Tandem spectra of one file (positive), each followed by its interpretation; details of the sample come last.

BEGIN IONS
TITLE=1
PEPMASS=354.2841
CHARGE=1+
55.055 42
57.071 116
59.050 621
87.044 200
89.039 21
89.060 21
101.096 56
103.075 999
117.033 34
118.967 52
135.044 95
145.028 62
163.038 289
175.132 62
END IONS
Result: Ion C17H40NO6+, likely [M+NH4]+ of C17H36O6; structure open. Class: Organooxygen compounds. (p = 0.91). CE 27.5.
Assigned peaks: 55.055 = C4H7+; 57.071 = C4H9+; 59.050 = C3H7O+; 87.044 = C4H7O2+; 101.096 = C6H13O+; 103.075 = C5H11O2+; 175.132 = C9H19O3+
Possible structures for C17H36O6 [M+NH4]+ (probability): 0.42 CCCCOCCOCCOCOCCOCCOCCCC; 0.58 not listed

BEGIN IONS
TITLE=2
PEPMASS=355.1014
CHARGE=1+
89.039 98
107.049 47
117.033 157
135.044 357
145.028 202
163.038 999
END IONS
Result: [M+H]+ of Chlorogenic Acid (C16H18O9); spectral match. OC1(C(=O)O)CC(O)C(O)C(OC(=O)C=Cc2ccc(O)c(O)c2)C1 The spectrum does not separate it from Cryptochlorogenic acid (O=C(C=Cc1ccc(O)c(O)c1)OC1C(O)CC(O)(C(=O)O)CC1O). (Organic oxygen compounds > Organooxygen compounds). CE 27.5.
Assigned peaks: 89.039 = C7H5+; 107.049 = C7H7O+; 117.033 = C8H5O+; 135.044 = C8H7O2+; 145.028 = C9H5O2+; 163.038 = C9H7O3+

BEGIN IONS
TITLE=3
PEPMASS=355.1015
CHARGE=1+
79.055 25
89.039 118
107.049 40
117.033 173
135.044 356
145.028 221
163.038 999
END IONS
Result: Level 2: Chlorogenic Acid | C16H18O9 | [M+H]+ | c1cc(C=CC(=O)OC2CC(O)(C(=O)O)CC(O)C2O)cc(O)c1O The spectrum does not separate it from Cryptochlorogenic acid (O=C(C=Cc1ccc(O)c(O)c1)OC1C(O)CC(O)(C(=O)O)CC1O). CE 27.5.
Assigned peaks: 89.039 = C7H5+; 107.049 = C7H7O+; 117.033 = C8H5O+; 135.044 = C8H7O2+; 145.028 = C9H5O2+; 163.038 = C9H7O3+

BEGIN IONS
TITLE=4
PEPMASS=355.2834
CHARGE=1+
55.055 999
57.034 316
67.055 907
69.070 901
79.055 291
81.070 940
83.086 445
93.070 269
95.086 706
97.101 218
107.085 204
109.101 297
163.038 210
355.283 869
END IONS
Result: Ion C21H39O4+, likely [M+H]+ of C21H38O4; structure open. Class: Fatty Acyls. (p = 0.93). CE 27.5.
Assigned peaks: 55.055 = C4H7+; 57.034 = C3H5O+; 67.055 = C5H7+; 69.070 = C5H9+; 79.055 = C6H7+; 81.070 = C6H9+; 83.086 = C6H11+; 93.070 = C7H9+; 95.086 = C7H11+; 97.101 = C7H13+; 107.085 = C8H11+; 109.101 = C8H13+; 355.283 = C21H39O4+ (precursor)

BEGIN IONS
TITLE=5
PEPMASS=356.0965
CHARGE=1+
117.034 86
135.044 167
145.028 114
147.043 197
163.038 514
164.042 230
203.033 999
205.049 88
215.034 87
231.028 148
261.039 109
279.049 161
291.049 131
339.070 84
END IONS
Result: Ion C15H18NO9+, likely [M+NH4]+ of C15H14O9; structure open. (p = 0.98). CE 27.5.
Assigned peaks: 117.034 = C8H5O+; 135.044 = C8H7O2+; 145.028 = C9H5O2+; 147.043 = C9H7O2+; 163.038 = C9H7O3+; 203.033 = C11H7O4+; 205.049 = C11H9O4+; 215.034 = C12H7O4+; 231.028 = C12H7O5+; 261.039 = C13H9O6+; 279.049 = C13H11O7+; 291.049 = C14H11O7+; 339.070 = C15H15O9+

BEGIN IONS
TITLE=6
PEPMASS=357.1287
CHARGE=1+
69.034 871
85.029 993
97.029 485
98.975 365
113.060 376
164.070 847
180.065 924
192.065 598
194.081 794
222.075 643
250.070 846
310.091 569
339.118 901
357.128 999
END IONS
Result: Tentative composition C15H21N2O8+. (p = 0.80). CE 27.5.
Assigned peaks: 69.034 = C4H5O+; 85.029 = C4H5O2+; 97.029 = C5H5O2+; 113.060 = C6H9O2+; 164.070 = C9H10NO2+; 180.065 = C9H10NO3+; 192.065 = C10H10NO3+; 194.081 = C10H12NO3+; 222.075 = C11H12NO4+; 250.070 = C12H12NO5+; 310.091 = C14H16NO7+; 339.118 = C15H19N2O7+; 357.128 = C15H21N2O8+ (precursor)

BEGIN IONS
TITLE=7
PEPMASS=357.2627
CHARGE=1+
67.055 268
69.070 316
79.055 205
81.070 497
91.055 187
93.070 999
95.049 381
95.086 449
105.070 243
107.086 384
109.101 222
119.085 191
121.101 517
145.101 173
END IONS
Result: Ion C20H37O5+, likely [M+H]+ of C20H36O5; structure open. Class: Prenol lipids. (p = 0.85). CE 27.5.
Assigned peaks: 67.055 = C5H7+; 69.070 = C5H9+; 79.055 = C6H7+; 81.070 = C6H9+; 91.055 = C7H7+; 93.070 = C7H9+; 95.049 = C6H7O+; 95.086 = C7H11+; 105.070 = C8H9+; 107.086 = C8H11+; 109.101 = C8H13+; 119.085 = C9H11+; 121.101 = C9H13+; 145.101 = C11H13+

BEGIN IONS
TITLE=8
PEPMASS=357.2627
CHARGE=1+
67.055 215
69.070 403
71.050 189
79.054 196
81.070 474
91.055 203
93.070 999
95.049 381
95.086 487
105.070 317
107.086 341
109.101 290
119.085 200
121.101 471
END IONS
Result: Ion C20H37O5+, likely [M+H]+ of C20H36O5; structure open. (p = 0.85). CE 27.5.
Assigned peaks: 67.055 = C5H7+; 69.070 = C5H9+; 71.050 = C4H7O+; 79.054 = C6H7+; 81.070 = C6H9+; 91.055 = C7H7+; 93.070 = C7H9+; 95.049 = C6H7O+; 95.086 = C7H11+; 105.070 = C8H9+; 107.086 = C8H11+; 109.101 = C8H13+; 119.085 = C9H11+; 121.101 = C9H13+

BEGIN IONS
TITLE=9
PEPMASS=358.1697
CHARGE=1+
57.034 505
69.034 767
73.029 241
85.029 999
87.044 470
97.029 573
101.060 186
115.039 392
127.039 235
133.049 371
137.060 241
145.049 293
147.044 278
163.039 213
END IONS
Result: Ion C13H28NO10+, likely [M+NH4]+ of C13H24O10; structure open. Class: Organooxygen compounds. (p = 0.99). CE 27.5.
Assigned peaks: 57.034 = C3H5O+; 69.034 = C4H5O+; 73.029 = C3H5O2+; 85.029 = C4H5O2+; 87.044 = C4H7O2+; 97.029 = C5H5O2+; 101.060 = C5H9O2+; 115.039 = C5H7O3+; 127.039 = C6H7O3+; 133.049 = C5H9O4+; 137.060 = C8H9O2+; 145.049 = C6H9O4+; 147.044 = C9H7O2+; 163.039 = C9H7O3+
Possible structures for C13H24O10 [M+NH4]+ (probability): 0.10 CCOC1OC(COC2OCC(O)(CO)C2O)C(O)C(O)C1O (in silico); 0.05 CCOC1OCC(O)C(O)C1OC1OC(CO)C(O)C(O)C1O; 0.85 not listed

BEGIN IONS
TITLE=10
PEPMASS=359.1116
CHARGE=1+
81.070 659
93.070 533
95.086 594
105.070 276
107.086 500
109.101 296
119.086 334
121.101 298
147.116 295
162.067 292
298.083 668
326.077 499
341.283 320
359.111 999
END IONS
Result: Tentative composition C19H19O7+. (p = 0.59). CE 27.5.
Assigned peaks: 81.070 = C6H9+; 93.070 = C7H9+; 95.086 = C7H11+; 105.070 = C8H9+; 107.086 = C8H11+; 109.101 = C8H13+; 119.086 = C9H11+; 121.101 = C9H13+; 147.116 = C11H15+; 162.067 = C10H10O2+•; 298.083 = C17H14O5+•; 326.077 = C18H14O6+•; 359.111 = C19H19O7+ (precursor)

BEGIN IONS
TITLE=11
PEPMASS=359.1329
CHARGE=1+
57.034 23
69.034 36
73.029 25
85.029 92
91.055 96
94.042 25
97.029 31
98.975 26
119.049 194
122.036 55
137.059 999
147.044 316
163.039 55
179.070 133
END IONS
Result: Ion C16H23O9+, likely [M+H]+ of C16H22O9; structure open. (p = 0.77). CE 27.5.
Assigned peaks: 85.029 = C4H5O2+; 91.055 = C7H7+; 119.049 = C8H7O+; 137.059 = C8H9O2+; 147.044 = C9H7O2+; 163.039 = C9H7O3+; 179.070 = C10H11O3+

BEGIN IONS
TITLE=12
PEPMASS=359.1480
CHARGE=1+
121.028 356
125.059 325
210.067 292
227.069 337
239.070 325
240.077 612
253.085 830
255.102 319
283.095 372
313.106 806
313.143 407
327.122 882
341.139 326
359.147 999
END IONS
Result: Ion C20H23O6+, likely [M+H]+ of C20H22O6; structure open. Class: 2-arylbenzofuran flavonoids. (p = 0.98). CE 27.5.
Assigned peaks: 121.028 = C7H5O2+; 125.059 = C7H9O2+; 210.067 = C14H10O2+•; 227.069 = C14H11O3+; 239.070 = C15H11O3+; 240.077 = C15H12O3+•; 253.085 = C16H13O3+; 255.102 = C16H15O3+; 283.095 = C17H15O4+; 313.106 = C18H17O5+; 313.143 = C19H21O4+; 327.122 = C19H19O5+; 341.139 = C20H21O5+; 359.147 = C20H23O6+ (precursor)
Possible structures for C20H22O6 [M+H]+ (probability): 0.44 COc1cc(-c2cc3cc(CCCO)cc(OC)c3o2)cc(OC)c1O; 0.56 not listed

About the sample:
Source given for the study: Nerium oleander
Mass spectrometer: Q Exactive
Dataset: Reference metabolome of Nerium oleander, several tissues, redundant spectra removed
